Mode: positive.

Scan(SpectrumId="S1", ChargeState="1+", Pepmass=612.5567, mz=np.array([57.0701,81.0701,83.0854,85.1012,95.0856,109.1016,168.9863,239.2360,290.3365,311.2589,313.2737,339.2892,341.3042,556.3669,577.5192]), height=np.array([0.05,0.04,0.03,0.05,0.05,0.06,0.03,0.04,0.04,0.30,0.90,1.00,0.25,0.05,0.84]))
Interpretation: DG 16:0_18:1, C37H70O5, [M+NH4]+; diacylglycerol by its class-specific fragments.
Annotated peaks: 57.0701 C4H9+; 81.0701 C6H9+; 85.1012 C6H13+; 95.0856 C7H11+; 109.1016 C8H13+; 311.2589 C19H35O3+; 313.2737 C19H37O3+; 339.2892 C21H39O3+; 341.3042 C21H41O3+; 577.5192 C37H69O4+ (loss of H2O + NH3)

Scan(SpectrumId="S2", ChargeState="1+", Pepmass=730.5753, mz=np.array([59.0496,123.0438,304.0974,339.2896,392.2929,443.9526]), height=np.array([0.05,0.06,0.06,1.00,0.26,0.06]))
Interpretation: The ion is C41H81NO7P+. Estimated probability 0.99.
Annotated peaks: 59.0496 C3H7O+; 123.0438 C7H7O2+; 339.2896 C21H39O3+; 392.2929 C20H43NO4P+

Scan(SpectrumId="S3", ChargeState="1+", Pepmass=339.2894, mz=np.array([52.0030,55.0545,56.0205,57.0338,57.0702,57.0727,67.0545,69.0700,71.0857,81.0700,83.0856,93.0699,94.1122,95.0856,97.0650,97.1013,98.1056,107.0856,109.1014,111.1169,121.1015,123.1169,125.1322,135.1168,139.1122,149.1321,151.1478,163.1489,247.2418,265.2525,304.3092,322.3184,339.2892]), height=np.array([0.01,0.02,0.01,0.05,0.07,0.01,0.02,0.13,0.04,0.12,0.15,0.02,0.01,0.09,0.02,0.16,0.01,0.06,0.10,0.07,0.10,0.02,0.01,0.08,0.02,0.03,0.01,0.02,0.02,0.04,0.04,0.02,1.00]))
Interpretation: The ion is C21H39O3+. Possibly formed in the source. Estimated probability 1.00.
Annotated peaks: 55.0545 C4H7+; 57.0338 C3H5O+; 57.0702 C4H9+; 67.0545 C5H7+; 69.0700 C5H9+; 71.0857 C5H11+; 81.0700 C6H9+; 83.0856 C6H11+; 93.0699 C7H9+; 95.0856 C7H11+; 97.0650 C6H9O+; 97.1013 C7H13+; 107.0856 C8H11+; 109.1014 C8H13+; 111.1169 C8H15+; 121.1015 C9H13+; 123.1169 C9H15+; 125.1322 C9H17+; 135.1168 C10H15+; 139.1122 C9H15O+; 149.1321 C11H17+ (loss of C10H22O3); 151.1478 C11H19+ (loss of C10H20O3); 163.1489 C12H19+ (loss of C9H20O3); 247.2418 C18H31+ (loss of C3H8O3); 265.2525 C18H33O+ (loss of C3H6O2); 339.2892 C21H39O3+ precursor

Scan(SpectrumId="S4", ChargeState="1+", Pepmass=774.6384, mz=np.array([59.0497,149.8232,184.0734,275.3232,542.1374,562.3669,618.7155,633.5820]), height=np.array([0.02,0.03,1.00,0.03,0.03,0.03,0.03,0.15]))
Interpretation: [M+H]+ of PC O-36:1, C44H88NO7P (rule-based lipid annotation).
Annotated peaks: 184.0734 C5H15NO4P+; 633.5820 C41H77O4+ (loss of C3H12NO3P)

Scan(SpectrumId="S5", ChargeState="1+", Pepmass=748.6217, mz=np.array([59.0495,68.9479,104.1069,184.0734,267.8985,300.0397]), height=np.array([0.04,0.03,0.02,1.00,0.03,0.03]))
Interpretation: ether phosphatidylcholine; PC O-34:0; C42H86NO7P; [M+H]+. Sum composition; the individual chains are not resolved.
Annotated peaks: 184.0734 C5H15NO4P+

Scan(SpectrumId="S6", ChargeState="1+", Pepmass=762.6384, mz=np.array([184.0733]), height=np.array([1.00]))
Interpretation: [M+H]+ of PC O-35:0, C43H88NO7P (rule-based lipid annotation). Only the total of carbons and double bonds is known.
Annotated peaks: 184.0733 C5H15NO4P+

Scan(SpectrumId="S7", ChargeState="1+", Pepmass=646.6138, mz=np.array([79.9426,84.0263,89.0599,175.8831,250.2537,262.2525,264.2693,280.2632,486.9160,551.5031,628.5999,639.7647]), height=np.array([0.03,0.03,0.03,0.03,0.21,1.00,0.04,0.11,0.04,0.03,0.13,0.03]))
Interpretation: Ion C42H80NO3+, likely [M+H]+ of C42H79NO3; structure open. Likely class: Fatty Acyls. Estimated probability 0.97.
Annotated peaks: 250.2537 C17H32N+; 262.2525 C18H32N+; 280.2632 C18H34NO+

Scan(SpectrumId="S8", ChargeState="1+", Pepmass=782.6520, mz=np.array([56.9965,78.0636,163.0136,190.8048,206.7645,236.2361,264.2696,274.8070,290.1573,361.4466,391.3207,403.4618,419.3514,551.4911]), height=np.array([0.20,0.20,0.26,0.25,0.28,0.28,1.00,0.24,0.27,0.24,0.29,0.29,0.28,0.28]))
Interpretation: Fragments are those of a hexosylceramide. Mass fits HexCer 18:1;O2/22:1, C46H87NO8, as [M+H]+.
Annotated peaks: 56.9965 C2HO2+; 264.2696 C18H34N+; 391.3207 C25H43O3+; 419.3514 C27H47O3+

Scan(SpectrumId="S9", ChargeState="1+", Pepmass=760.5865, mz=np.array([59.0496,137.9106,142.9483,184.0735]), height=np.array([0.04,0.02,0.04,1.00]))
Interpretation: Ion C42H83NO8P+, likely [M+H]+ of C42H82NO8P; structure open. Likely class: Glycerophospholipids. Estimated probability 0.92.
Annotated peaks: 184.0735 C5H15NO4P+

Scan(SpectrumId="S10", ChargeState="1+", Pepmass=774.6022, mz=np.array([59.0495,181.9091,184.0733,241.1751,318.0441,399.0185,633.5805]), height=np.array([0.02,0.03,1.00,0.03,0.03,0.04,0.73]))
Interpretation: The ion is C43H85NO8P+. Likely class: Glycerophospholipids. Estimated probability 0.95.
Annotated peaks: 184.0733 C5H15NO4P+; 633.5805 C41H77O4+ (loss of C2H8NO4P)

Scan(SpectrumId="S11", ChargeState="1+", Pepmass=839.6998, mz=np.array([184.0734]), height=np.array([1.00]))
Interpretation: SM 44:3;O2, C49H95N2O6P, [M+H]+; sphingomyelin by its class-specific fragments. Only the total of carbons and double bonds is known.
Annotated peaks: 184.0734 C5H15NO4P+

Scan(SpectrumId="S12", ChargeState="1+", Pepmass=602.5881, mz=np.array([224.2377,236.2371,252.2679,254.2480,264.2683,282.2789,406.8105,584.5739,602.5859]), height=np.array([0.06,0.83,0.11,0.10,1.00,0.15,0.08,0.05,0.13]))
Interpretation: The ion is C40H76NO2+. Likely class: Sphingolipids. Estimated probability 0.98.
Annotated peaks: 224.2377 C15H30N+; 236.2371 C16H30N+; 252.2679 C17H34N+; 254.2480 C16H32NO+; 264.2683 C18H34N+; 282.2789 C18H36NO+; 602.5859 C40H76NO2+ precursor

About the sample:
Species: Homo sapiens
Acquired on: Thermo Q Exactive Orbitrap
Study design: Lipidomics of prostate cancer 22Rv1 cells comparing control with two CRISPR knockouts of THEM6, a gene linked to treatment resistance and lipid homeostasis. Each cell line was extracted in three biological replicates with three technical injections each.
Run details: extract: butanol-methanol 1:1; material: prostate cancer cells; genotype: THEM6 knockout 1 (CRISPR); strain: 22Rv1; condition: 22rv1_T6_KO1
Title: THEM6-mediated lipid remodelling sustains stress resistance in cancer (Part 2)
